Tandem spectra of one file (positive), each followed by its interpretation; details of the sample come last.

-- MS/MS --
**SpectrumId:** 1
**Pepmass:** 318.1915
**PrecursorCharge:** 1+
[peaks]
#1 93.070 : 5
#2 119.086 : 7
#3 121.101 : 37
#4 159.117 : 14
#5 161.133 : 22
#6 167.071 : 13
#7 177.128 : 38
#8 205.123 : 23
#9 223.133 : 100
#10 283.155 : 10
Ion C15H28NO6+, likely [M+NH4]+ of C15H24O6; structure open. RT 6.7 min.
Annotated peaks: 93.070: C7H9+; 119.086: C9H11+; 121.101: C9H13+; 159.117: C12H15+; 161.133: C12H17+; 167.071: C9H11O3+; 177.128: C12H17O+; 205.123: C13H17O2+; 223.133: C13H19O3+ loss of C2H9NO3; 283.155: C15H23O5+ loss of H2O + NH3

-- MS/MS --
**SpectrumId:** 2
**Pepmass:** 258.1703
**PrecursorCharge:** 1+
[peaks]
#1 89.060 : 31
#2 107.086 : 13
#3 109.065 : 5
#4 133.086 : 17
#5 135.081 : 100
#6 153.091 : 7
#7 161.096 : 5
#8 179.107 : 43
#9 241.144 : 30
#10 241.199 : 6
Composition C13H24NO4+; not identified further. Class: Phenol ethers. RT 6.7 min.
Annotated peaks: 89.060: C4H9O2+; 107.086: C8H11+; 109.065: C7H9O+; 133.086: C6H13O3+; 135.081: C9H11O+; 153.091: C9H13O2+; 161.096: C11H13O+ loss of C2H11NO3; 179.107: C11H15O2+ loss of C2H9NO2; 241.144: C13H21O4+ loss of NH3

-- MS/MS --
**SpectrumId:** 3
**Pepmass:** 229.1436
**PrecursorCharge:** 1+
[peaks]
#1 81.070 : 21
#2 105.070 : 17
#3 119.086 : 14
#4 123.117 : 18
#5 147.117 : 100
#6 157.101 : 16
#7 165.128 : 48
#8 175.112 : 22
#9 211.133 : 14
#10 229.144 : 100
C12H20O4, [M+H]+: FA 12:2;O2 or an isomer (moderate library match). RT 6.8 min.
Annotated peaks: 81.070: C6H9+; 105.070: C8H9+; 119.086: C9H11+; 123.117: C9H15+; 147.117: C11H15+ loss of CH6O4; 157.101: C12H13+ loss of H8O4; 165.128: C11H17O+ loss of CH2O2 + H2O; 175.112: C12H15O+ loss of 3 H2O; 229.144: C12H21O4+ precursor

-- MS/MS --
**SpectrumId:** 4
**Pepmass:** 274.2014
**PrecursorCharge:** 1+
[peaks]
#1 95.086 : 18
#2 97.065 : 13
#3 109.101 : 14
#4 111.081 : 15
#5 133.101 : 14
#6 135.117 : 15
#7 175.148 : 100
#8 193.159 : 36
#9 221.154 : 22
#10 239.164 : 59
Ion C14H28NO4+, likely [M+NH4]+ of C14H24O4; structure open. RT 6.8 min.
Annotated peaks: 95.086: C7H11+; 97.065: C6H9O+; 109.101: C8H13+; 111.081: C7H11O+; 133.101: C10H13+; 135.117: C10H15+; 175.148: C13H19+ loss of CH9NO4; 193.159: C13H21O+ loss of CH7NO3; 221.154: C14H21O2+ loss of 2 H2O + NH3; 239.164: C14H23O3+ loss of H2O + NH3

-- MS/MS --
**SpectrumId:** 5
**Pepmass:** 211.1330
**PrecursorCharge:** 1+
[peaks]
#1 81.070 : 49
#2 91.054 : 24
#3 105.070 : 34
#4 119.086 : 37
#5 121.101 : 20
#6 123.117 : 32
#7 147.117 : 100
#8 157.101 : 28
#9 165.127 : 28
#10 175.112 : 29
Composition C12H19O3+; not identified further. RT 6.8 min.
Annotated peaks: 81.070: C6H9+; 91.054: C7H7+; 105.070: C8H9+; 119.086: C9H11+ loss of C3H8O3; 121.101: C9H13+ loss of C3H6O3; 123.117: C9H15+ loss of C3H4O3; 147.117: C11H15+ loss of CH2O2 + H2O; 157.101: C12H13+ loss of 3 H2O; 165.127: C11H17O+ loss of CH2O2; 175.112: C12H15O+ loss of 2 H2O

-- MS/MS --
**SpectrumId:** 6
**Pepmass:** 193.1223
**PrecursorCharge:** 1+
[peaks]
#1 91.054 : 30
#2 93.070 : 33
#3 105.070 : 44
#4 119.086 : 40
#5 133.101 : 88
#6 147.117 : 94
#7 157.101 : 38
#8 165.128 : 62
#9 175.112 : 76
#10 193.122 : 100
Composition C12H17O2+; not identified further. RT 6.8 min.
Annotated peaks: 91.054: C7H7+; 93.070: C7H9+; 105.070: C8H9+ loss of C4H8O2; 119.086: C9H11+ loss of C3H6O2; 133.101: C10H13+ loss of C2H4O2; 147.117: C11H15+ loss of CH2O2; 157.101: C12H13+ loss of 2 H2O; 165.128: C11H17O+ loss of CO; 175.112: C12H15O+ loss of H2O; 193.122: C12H17O2+ precursor

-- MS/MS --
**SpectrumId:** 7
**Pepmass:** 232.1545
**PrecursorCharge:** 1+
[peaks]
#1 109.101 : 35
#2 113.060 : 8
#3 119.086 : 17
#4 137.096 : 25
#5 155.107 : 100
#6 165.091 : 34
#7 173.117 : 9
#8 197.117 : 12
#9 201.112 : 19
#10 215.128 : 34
Composition C11H22NO4+; not identified further. RT 6.8 min.
Annotated peaks: 109.101: C8H13+; 113.060: C6H9O2+; 119.086: C9H11+; 137.096: C9H13O+ loss of C2H9NO3; 155.107: C9H15O2+ loss of C2H7NO2; 165.091: C10H13O2+ loss of CH9NO2; 173.117: C9H17O3+ loss of C2H5NO; 197.117: C11H17O3+ loss of H2O + NH3; 201.112: C10H17O4+ loss of CH5N; 215.128: C11H19O4+ loss of NH3

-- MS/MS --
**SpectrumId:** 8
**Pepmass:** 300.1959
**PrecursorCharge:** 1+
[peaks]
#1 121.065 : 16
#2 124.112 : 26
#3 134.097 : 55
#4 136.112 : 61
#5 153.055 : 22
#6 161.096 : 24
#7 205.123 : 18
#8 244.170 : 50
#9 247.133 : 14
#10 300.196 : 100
Composition C19H26NO2+; not identified further. RT 6.9 min.
Annotated peaks: 121.065: C8H9O+; 124.112: C8H14N+; 134.097: C9H12N+; 136.112: C9H14N+; 161.096: C11H13O+; 205.123: C13H17O2+ loss of C6H9N; 244.170: C16H22NO+ loss of C3H4O; 300.196: C19H26NO2+ precursor

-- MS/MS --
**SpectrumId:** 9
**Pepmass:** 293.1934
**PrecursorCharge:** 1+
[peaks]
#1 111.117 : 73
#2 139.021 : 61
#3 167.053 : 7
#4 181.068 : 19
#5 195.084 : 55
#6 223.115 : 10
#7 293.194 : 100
Composition C18H29OS+; not identified further. RT 6.9 min.
Annotated peaks: 111.117: C8H15+; 139.021: C7H7OS+; 167.053: C9H11OS+; 181.068: C10H13OS+; 195.084: C11H15OS+ loss of C7H14; 223.115: C13H19OS+ loss of C5H10; 293.194: C18H29OS+ precursor

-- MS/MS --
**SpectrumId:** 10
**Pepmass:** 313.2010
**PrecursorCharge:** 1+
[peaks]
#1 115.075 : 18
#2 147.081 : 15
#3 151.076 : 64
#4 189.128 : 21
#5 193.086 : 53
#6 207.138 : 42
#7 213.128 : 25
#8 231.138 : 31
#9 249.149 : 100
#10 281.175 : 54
Composition C17H29O5+; not identified further. RT 6.9 min.
Annotated peaks: 115.075: C6H11O2+; 147.081: C10H11O+; 151.076: C9H11O2+; 207.138: C13H19O2+; 213.128: C15H17O+; 231.138: C15H19O2+ loss of C2H10O3; 249.149: C15H21O3+ loss of C2H8O2; 281.175: C16H25O4+ loss of CH4O

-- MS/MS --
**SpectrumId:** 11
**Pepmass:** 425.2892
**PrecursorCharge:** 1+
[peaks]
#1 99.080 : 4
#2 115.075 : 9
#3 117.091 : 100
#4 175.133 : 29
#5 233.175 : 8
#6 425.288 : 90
The ion is best explained as C24H41O6+. RT 6.9 min.
Annotated peaks: 99.080: C6H11O+; 115.075: C6H11O2+; 117.091: C6H13O2+; 175.133: C9H19O3+; 233.175: C12H25O4+; 425.288: C24H41O6+ precursor

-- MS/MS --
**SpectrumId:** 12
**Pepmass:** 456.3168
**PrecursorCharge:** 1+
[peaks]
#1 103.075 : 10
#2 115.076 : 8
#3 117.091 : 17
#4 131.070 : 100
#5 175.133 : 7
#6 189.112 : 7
Ion C21H46NO9+, likely [M+NH4]+ of C21H42O9; structure open. Class: Organooxygen compounds. RT 6.9 min.
Annotated peaks: 103.075: C5H11O2+; 115.076: C6H11O2+; 117.091: C6H13O2+; 131.070: C6H11O3+; 175.133: C9H19O3+; 189.112: C9H17O4+
Ranked candidates for C21H42O9 [M+NH4]+: CC(O)COC(C)COC(C)COC(C)COC(C)COC(C)COC(C)C(=O)O (in silico), p=0.19; CC(O)COC(C)COC(C)COC(C)COC(C)COC(C)COCCC(=O)O, p=0.08; something else, p=0.73

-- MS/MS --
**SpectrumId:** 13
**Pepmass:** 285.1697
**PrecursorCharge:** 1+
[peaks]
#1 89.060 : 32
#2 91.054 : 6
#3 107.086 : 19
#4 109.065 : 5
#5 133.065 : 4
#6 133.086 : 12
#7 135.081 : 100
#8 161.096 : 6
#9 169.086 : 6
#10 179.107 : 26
Composition C15H25O5+; not identified further. RT 7.0 min.
Annotated peaks: 89.060: C4H9O2+; 91.054: C7H7+; 107.086: C8H11+; 109.065: C7H9O+; 133.065: C9H9O+; 133.086: C6H13O3+; 135.081: C9H11O+; 169.086: C9H13O3+; 179.107: C11H15O2+

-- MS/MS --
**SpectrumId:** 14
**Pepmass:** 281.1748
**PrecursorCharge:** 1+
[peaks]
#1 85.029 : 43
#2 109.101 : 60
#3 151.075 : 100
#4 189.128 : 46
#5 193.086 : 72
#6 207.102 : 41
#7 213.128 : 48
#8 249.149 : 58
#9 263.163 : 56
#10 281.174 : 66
Composition C16H25O4+; not identified further. RT 7.0 min.
Annotated peaks: 85.029: C4H5O2+; 109.101: C8H13+; 151.075: C9H11O2+; 189.128: C13H17O+ loss of C3H8O3; 193.086: C11H13O3+ loss of C5H12O; 207.102: C12H15O3+ loss of C4H10O; 213.128: C15H17O+ loss of CH8O3; 249.149: C15H21O3+ loss of CH4O; 281.174: C16H25O4+ precursor

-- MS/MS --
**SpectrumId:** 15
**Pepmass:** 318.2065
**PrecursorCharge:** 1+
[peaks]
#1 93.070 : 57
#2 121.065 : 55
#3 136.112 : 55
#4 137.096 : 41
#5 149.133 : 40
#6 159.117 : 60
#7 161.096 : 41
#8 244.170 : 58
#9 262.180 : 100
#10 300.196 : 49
Composition C19H28NO3+; not identified further. RT 7.1 min.
Annotated peaks: 93.070: C7H9+; 121.065: C8H9O+; 136.112: C9H14N+; 137.096: C9H13O+; 149.133: C11H17+; 159.117: C12H15+; 161.096: C11H13O+; 244.170: C16H22NO+ loss of C3H6O2; 262.180: C16H24NO2+ loss of C3H4O; 300.196: C19H26NO2+ loss of H2O

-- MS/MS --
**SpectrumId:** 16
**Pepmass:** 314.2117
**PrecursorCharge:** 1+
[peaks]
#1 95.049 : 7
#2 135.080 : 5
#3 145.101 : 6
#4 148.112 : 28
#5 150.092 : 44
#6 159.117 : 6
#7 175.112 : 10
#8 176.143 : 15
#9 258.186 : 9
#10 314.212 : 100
Ion formula probably C20H28NO2+. RT 7.1 min.
Annotated peaks: 95.049: C6H7O+; 135.080: C9H11O+; 145.101: C11H13+; 148.112: C10H14N+; 150.092: C9H12NO+; 159.117: C12H15+; 175.112: C12H15O+; 176.143: C12H18N+; 258.186: C17H24NO+ loss of C3H4O; 314.212: C20H28NO2+ precursor

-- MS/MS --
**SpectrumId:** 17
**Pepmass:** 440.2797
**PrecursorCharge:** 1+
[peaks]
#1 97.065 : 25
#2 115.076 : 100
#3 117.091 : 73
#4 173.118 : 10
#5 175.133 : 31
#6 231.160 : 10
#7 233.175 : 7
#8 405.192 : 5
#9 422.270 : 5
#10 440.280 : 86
Level 4: C27H37NO4 | [M+H]+. RT 7.1 min.
Annotated peaks: 97.065: C6H9O+; 115.076: C6H11O2+; 117.091: C6H13O2+; 173.118: C9H17O3+; 175.133: C9H19O3+; 231.160: C12H23O4+; 233.175: C12H25O4+; 422.270: C27H36NO3+ loss of H2O; 440.280: C27H38NO4+ precursor

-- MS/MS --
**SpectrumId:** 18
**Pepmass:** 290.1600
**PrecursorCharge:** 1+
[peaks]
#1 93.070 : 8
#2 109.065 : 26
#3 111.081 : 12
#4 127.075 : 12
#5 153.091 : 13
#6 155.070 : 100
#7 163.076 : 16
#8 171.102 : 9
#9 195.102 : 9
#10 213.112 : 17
Ion C13H24NO6+, likely [M+NH4]+ of C13H20O6; structure open. RT 7.1 min.
Annotated peaks: 93.070: C7H9+; 109.065: C7H9O+; 111.081: C7H11O+; 127.075: C7H11O2+; 153.091: C9H13O2+; 155.070: C8H11O3+; 163.076: C10H11O2+; 171.102: C9H15O3+; 195.102: C11H15O3+ loss of C2H9NO3; 213.112: C11H17O4+ loss of C2H7NO2

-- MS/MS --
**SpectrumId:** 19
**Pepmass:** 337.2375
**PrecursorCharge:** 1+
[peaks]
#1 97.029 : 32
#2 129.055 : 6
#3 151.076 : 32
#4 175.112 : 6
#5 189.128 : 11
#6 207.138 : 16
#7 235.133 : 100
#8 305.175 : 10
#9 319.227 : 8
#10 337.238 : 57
Composition C20H33O4+; not identified further. RT 7.1 min.
Annotated peaks: 97.029: C5H5O2+; 129.055: C6H9O3+; 151.076: C9H11O2+; 175.112: C12H15O+; 189.128: C13H17O+; 207.138: C13H19O2+; 235.133: C14H19O3+; 319.227: C20H31O3+ loss of H2O; 337.238: C20H33O4+ precursor

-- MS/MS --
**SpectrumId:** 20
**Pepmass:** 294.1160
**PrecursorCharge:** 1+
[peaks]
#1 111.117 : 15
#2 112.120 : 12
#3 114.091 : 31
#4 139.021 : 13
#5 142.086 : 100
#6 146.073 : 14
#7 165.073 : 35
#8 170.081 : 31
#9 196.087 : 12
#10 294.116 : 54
Ion C15H20NO3S+, likely [M+H]+ of C15H19NO3S; structure open. RT 7.1 min.
Annotated peaks: 111.117: C8H15+; 114.091: C6H12NO+; 139.021: C7H7OS+; 142.086: C7H12NO2+; 146.073: C10H10O+•; 165.073: C10H13S+; 170.081: C8H12NO3+; 294.116: C15H20NO3S+ precursor

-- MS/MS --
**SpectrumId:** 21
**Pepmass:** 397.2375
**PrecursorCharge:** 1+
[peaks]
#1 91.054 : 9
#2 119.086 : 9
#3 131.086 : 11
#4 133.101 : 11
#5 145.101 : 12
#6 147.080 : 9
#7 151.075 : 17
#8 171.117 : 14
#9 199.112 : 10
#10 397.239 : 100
Composition C25H33O4+; not identified further. RT 7.1 min.
Annotated peaks: 91.054: C7H7+; 119.086: C9H11+; 131.086: C10H11+; 133.101: C10H13+; 145.101: C11H13+; 147.080: C10H11O+; 151.075: C9H11O2+; 171.117: C13H15+; 199.112: C14H15O+; 397.239: C25H33O4+ precursor

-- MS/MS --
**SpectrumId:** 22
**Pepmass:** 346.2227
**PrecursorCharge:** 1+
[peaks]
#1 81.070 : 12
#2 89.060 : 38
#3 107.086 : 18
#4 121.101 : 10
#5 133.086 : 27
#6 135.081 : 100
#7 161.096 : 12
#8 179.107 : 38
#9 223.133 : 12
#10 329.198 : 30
Composition C17H32NO6+; not identified further. RT 7.1 min.
Annotated peaks: 81.070: C6H9+; 89.060: C4H9O2+; 107.086: C8H11+; 121.101: C9H13+; 133.086: C6H13O3+; 135.081: C9H11O+; 161.096: C11H13O+; 179.107: C11H15O2+

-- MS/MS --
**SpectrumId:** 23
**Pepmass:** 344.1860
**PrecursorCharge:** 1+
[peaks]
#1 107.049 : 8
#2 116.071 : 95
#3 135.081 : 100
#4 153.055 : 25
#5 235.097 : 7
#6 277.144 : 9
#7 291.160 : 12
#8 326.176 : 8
Composition C20H26NO4+; not identified further. Class: Benzene and substituted derivatives. RT 7.1 min.
Annotated peaks: 107.049: C7H7O+; 116.071: C5H10NO2+; 135.081: C9H11O+; 153.055: C8H9O3+; 235.097: C13H15O4+; 277.144: C16H21O4+ loss of C4H5N; 291.160: C17H23O4+ loss of C3H3N; 326.176: C20H24NO3+ loss of H2O

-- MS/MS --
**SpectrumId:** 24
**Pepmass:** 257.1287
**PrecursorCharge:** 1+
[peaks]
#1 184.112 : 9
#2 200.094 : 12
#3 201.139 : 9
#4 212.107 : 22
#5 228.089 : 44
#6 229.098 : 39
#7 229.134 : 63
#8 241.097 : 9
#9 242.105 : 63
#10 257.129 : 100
Composition C15H17N2O2+; not identified further. RT 7.1 min.
Annotated peaks: 184.112: C13H14N+ loss of C2H3NO2; 200.094: C12H12N2O+•; 201.139: C13H17N2+ loss of C2O2; 212.107: C14H14NO+ loss of CH3NO; 228.089: C13H12N2O2+•; 229.098: C13H13N2O2+ loss of C2H4; 229.134: C14H17N2O+ loss of CO; 241.097: C14H13N2O2+ loss of CH4; 242.105: C14H14N2O2+•; 257.129: C15H17N2O2+ precursor

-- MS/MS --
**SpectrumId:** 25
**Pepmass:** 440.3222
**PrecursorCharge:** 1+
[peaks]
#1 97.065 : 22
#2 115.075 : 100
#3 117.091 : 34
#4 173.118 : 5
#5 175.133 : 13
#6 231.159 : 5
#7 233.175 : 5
Ion C21H46NO8+, likely [M+NH4]+ of C21H42O8; structure open. RT 7.2 min.
Annotated peaks: 97.065: C6H9O+; 115.075: C6H11O2+; 117.091: C6H13O2+; 173.118: C9H17O3+; 175.133: C9H19O3+; 231.159: C12H23O4+; 233.175: C12H25O4+
Ranked candidates for C21H42O8 [M+NH4]+: CC(O)COC(C)COC(C)COC(C)COC(C)COC(C)COCC1CO1 (in silico), p=0.13; something else, p=0.87

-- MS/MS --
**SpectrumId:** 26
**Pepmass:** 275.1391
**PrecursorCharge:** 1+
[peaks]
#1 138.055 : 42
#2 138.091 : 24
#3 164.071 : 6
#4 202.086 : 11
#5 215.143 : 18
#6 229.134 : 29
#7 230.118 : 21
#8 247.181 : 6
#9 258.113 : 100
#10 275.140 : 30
Ion C15H19N2O3+, likely [M+H]+ of C15H18N2O3; structure open. RT 7.2 min.
Annotated peaks: 138.055: C7H8NO2+; 138.091: C8H12NO+; 164.071: C9H10NO2+; 202.086: C12H12NO2+ loss of C3H7NO; 229.134: C14H17N2O+ loss of CH2O2; 230.118: C14H16NO2+ loss of CH3NO; 258.113: C15H16NO3+ loss of NH3; 275.140: C15H19N2O3+ precursor

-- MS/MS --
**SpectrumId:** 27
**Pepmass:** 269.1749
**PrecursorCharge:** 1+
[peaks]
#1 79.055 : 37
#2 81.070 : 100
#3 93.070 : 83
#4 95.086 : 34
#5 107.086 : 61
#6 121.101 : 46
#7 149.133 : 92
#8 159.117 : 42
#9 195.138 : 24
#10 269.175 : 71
Composition C15H25O4+; not identified further. RT 7.2 min.
Annotated peaks: 79.055: C6H7+; 81.070: C6H9+; 93.070: C7H9+; 95.086: C7H11+; 107.086: C8H11+; 121.101: C9H13+; 149.133: C11H17+; 159.117: C12H15+; 195.138: C12H19O2+ loss of C3H6O2; 269.175: C15H25O4+ precursor

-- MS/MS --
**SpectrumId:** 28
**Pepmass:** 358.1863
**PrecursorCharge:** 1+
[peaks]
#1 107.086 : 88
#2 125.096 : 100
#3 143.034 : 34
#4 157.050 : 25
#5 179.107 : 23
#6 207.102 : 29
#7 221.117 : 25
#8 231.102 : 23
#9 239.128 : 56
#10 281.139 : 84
Ion C17H28NO7+, likely [M+NH4]+ of C17H24O7; structure open. RT 7.2 min.
Annotated peaks: 107.086: C8H11+; 125.096: C8H13O+; 143.034: C6H7O4+; 157.050: C7H9O4+; 179.107: C11H15O2+; 207.102: C12H15O3+; 221.117: C13H17O3+; 231.102: C14H15O3+; 239.128: C13H19O4+; 281.139: C15H21O5+ loss of C2H7NO2

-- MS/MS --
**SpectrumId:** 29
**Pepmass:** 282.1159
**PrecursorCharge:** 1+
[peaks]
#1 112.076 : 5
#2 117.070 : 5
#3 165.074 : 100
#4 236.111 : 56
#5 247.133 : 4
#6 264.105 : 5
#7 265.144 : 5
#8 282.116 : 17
Ion C14H20NO3S+, likely [M+H]+ of C14H19NO3S; structure open. RT 7.2 min.
Annotated peaks: 112.076: C6H10NO+; 117.070: C9H9+; 165.074: C10H13S+; 236.111: C13H18NOS+ loss of CH2O2; 264.105: C14H18NO2S+ loss of H2O; 282.116: C14H20NO3S+ precursor

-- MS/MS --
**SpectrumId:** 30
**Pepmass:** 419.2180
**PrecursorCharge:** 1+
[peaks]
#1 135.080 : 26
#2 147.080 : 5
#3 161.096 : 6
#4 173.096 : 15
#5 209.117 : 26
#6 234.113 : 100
Ion C22H31N2O6+, likely [M+NH4]+ of C22H27NO6; structure open. RT 7.2 min.
Annotated peaks: 135.080: C9H11O+; 147.080: C10H11O+; 161.096: C11H13O+; 173.096: C12H13O+; 209.117: C12H17O3+; 234.113: C13H16NO3+
Ranked candidates for C22H27NO6 [M+NH4]+: CC(C)(c1ccc(OCC(O)CO)cc1)c1ccc(OCC2CNC(=O)O2)cc1 (in silico), p=0.19; something else, p=0.81

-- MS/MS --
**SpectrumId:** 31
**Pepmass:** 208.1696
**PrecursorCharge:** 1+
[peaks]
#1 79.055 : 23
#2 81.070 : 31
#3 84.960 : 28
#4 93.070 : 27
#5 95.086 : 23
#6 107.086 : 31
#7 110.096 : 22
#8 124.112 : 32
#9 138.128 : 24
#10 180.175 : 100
Ion formula probably C13H22NO+. RT 7.2 min.
Annotated peaks: 79.055: C6H7+; 81.070: C6H9+; 93.070: C7H9+; 95.086: C7H11+; 107.086: C8H11+; 110.096: C7H12N+ loss of C6H10O; 124.112: C8H14N+ loss of C5H8O; 138.128: C9H16N+ loss of C4H6O; 180.175: C12H22N+ loss of CO
Ranked candidates for C13H23NO2 [M+H-H2O]+: 12-cyanododecanoic acid, N#CCCCCCCCCCCCC(=O)O, p=0.11; something else, p=0.89

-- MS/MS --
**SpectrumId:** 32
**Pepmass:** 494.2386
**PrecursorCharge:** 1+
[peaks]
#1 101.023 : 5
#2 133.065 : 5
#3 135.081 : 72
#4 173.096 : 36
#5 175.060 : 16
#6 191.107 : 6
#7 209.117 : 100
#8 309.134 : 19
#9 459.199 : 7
Ion C25H36NO9+, likely [M+NH4]+ of C25H32O9; structure open. RT 7.2 min.
Annotated peaks: 101.023: C4H5O3+; 133.065: C9H9O+; 135.081: C9H11O+; 173.096: C12H13O+; 175.060: C7H11O5+; 191.107: C12H15O2+; 209.117: C12H17O3+; 309.134: C16H21O6+

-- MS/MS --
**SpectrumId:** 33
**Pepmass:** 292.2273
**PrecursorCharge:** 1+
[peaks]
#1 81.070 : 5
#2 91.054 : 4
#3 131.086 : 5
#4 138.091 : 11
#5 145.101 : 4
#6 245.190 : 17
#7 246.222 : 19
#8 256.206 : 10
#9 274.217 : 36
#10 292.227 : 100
Composition C18H30NO2+; not identified further. RT 7.3 min.
Annotated peaks: 81.070: C6H9+; 91.054: C7H7+; 131.086: C10H11+; 138.091: C8H12NO+; 145.101: C11H13+; 245.190: C17H25O+ loss of CH5NO; 246.222: C17H28N+ loss of CH2O2; 256.206: C18H26N+ loss of 2 H2O; 274.217: C18H28NO+ loss of H2O; 292.227: C18H30NO2+ precursor

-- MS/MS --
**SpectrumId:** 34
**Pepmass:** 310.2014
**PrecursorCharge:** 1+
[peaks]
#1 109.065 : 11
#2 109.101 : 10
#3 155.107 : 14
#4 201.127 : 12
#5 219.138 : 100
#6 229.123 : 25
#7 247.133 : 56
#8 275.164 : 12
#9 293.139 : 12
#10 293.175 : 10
Ion C17H28NO4+, likely [M+NH4]+ of C17H24O4; structure open. RT 7.3 min.
Annotated peaks: 109.065: C7H9O+; 109.101: C8H13+; 155.107: C9H15O2+; 201.127: C14H17O+; 219.138: C14H19O2+ loss of C3H9NO2; 229.123: C15H17O2+ loss of C2H11NO2; 247.133: C15H19O3+ loss of C2H9NO; 275.164: C17H23O3+ loss of H2O + NH3; 293.175: C17H25O4+ loss of NH3

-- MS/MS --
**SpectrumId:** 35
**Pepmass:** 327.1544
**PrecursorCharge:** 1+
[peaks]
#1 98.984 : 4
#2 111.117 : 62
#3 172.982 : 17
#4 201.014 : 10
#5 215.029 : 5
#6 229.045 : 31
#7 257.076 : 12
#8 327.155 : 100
No confident match or formula. RT 7.3 min.

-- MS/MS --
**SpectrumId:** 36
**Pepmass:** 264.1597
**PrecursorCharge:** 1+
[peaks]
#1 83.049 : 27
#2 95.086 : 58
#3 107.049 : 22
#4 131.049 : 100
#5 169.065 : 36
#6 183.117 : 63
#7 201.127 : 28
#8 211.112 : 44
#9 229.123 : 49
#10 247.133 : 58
Ion C15H22NO3+, likely [M+NH4]+ of C15H18O3; structure open. RT 7.3 min.
Annotated peaks: 83.049: C5H7O+; 95.086: C7H11+; 107.049: C7H7O+; 131.049: C9H7O+; 169.065: C12H9O+ loss of C3H13NO2; 183.117: C14H15+ loss of CH7NO3; 201.127: C14H17O+ loss of CH5NO2; 211.112: C15H15O+ loss of 2 H2O + NH3; 229.123: C15H17O2+ loss of H2O + NH3; 247.133: C15H19O3+ loss of NH3

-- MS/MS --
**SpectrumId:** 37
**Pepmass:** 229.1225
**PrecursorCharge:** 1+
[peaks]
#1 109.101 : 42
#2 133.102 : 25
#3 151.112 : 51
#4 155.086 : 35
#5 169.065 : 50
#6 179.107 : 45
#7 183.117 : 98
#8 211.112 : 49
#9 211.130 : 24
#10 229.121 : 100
Composition C15H17O2+; not identified further. Possibly an in-source product of scan 34. RT 7.3 min.
Annotated peaks: 109.101: C8H13+; 133.102: C10H13+ loss of C5H4O2; 155.086: C12H11+ loss of C3H6O2; 169.065: C12H9O+ loss of C3H8O; 179.107: C11H15O2+ loss of C4H2; 183.117: C14H15+ loss of CH2O2; 211.112: C15H15O+ loss of H2O; 229.121: C15H17O2+ precursor

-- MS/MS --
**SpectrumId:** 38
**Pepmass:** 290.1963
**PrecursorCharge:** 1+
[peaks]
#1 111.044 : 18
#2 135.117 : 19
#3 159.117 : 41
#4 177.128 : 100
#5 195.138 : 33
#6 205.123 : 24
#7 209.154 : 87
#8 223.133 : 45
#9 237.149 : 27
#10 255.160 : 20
Composition C14H28NO5+; not identified further. RT 7.3 min.
Annotated peaks: 111.044: C6H7O2+; 135.117: C10H15+; 159.117: C12H15+; 177.128: C12H17O+; 195.138: C12H19O2+ loss of C2H9NO3; 205.123: C13H17O2+ loss of CH11NO3; 209.154: C13H21O2+ loss of CH7NO3; 223.133: C13H19O3+ loss of CH9NO2; 237.149: C14H21O3+ loss of 2 H2O + NH3; 255.160: C14H23O4+ loss of H2O + NH3

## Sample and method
Source given for the study: Ocean Environmental Samples
Instrument: Q Exactive
Study design: Environmental ocean samples collected (EcoHAB, MBARI) were profiled by untargeted LC-MS on a Q Exactive. Domoic acid and related toxin standards, blanks and QC runs were included. No experimental comparison is designed.
Method: Q Exactive
Project: 220420 EcoHABMBARI0421 EnvMetabOrbi
Keywords: Ocean
